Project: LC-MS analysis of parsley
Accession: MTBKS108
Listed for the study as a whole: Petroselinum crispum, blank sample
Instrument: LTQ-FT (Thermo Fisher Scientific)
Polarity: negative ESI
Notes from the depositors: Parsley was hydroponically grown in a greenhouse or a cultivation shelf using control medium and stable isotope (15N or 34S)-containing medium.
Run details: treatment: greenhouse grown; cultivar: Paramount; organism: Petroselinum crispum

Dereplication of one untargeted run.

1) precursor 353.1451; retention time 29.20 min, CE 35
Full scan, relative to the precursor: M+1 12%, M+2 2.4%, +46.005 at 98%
# tall, above 30% of base peak
221.0677 [C8H13O7-]
# medium, 10-30%
160.9738 [C4HO7-]
What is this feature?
Composition C14H25O10-; not identified further.

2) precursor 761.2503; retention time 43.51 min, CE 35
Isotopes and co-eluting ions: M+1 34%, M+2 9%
# tall, above 30% of base peak
399.1384 [C29H19O2-], 599.1972 [C27H35O15-]
# medium, 10-30%
555.2663, 581.3349
# short, below 10%
417.2086 [C27H29O4-], 743.2870
Best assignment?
Composition C33H45O20-; not identified further.

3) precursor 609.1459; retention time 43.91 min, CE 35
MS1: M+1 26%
# tall, above 30% of base peak
271.0461 [C11H11O8-], 433.1580
# medium, 10-30%
547.1830, 591.1106
# short, below 10%
315.2197, 337.0342, 565.3831
What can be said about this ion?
Composition C27H29O16-; not identified further.
Candidates for C27H30O16 [M-H]-, with the chance of each: 13% RUTIN, CC1OC(OCC2OC(Oc3c(-c4ccc(O)c(O)c4)oc4cc(O)cc(O)c4c3=O)C(O)C(O)C2O)C(O)C(O)C1O; 5% Shomaside A, COc1cc(C=CC(=O)OC(C(=O)O)C(O)(Cc2ccc(O)c(O)c2)C(=O)O)ccc1OC1OC(CO)C(O)C(O)C1O; 82% something else

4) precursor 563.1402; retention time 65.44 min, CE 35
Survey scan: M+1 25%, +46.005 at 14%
# tall, above 30% of base peak
269.0314 [C11H9O8-]
# medium, 10-30%
431.1671
# short, below 10%
443.1324
Annotation?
Composition C26H27O14-; not identified further.

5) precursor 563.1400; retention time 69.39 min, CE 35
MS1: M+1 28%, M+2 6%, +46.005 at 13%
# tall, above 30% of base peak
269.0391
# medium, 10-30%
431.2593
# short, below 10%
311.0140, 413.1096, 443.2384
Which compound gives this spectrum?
Likely formula C26H28O14 ([M-H]-, ion C26H27O14-).
Candidates for C26H28O14 [M-H]-, with the chance of each: 26% Apiin, O=c1cc(-c2ccc(O)cc2)oc2cc(OC3OC(CO)C(O)C(O)C3OC3OCC(O)(CO)C3O)cc(O)c12; 5% O=c1cc(-c2ccc(O)cc2)oc2cc(OC3OC(CO)C(OC4OCC(O)(CO)C4O)C(O)C3O)cc(O)c12; 5% O=c1cc(-c2ccc(OC3OC(CO)C(OC4OC(CO)C(O)C4O)C(O)C3O)cc2)oc2cc(O)cc(O)c12; 4% lucidin 3-O-beta-primveroside, O=C1c2ccccc2C(=O)c2c1cc(OC1OC(COC3OCC(O)C(O)C3O)C(O)C(O)C1O)c(CO)c2O; 4% O=c1cc(-c2ccc(O)cc2)oc2cc(OC3OC(CO)C(O)C(O)C3OC3OCC(O)C(O)C3O)cc(O)c12; 56% something else
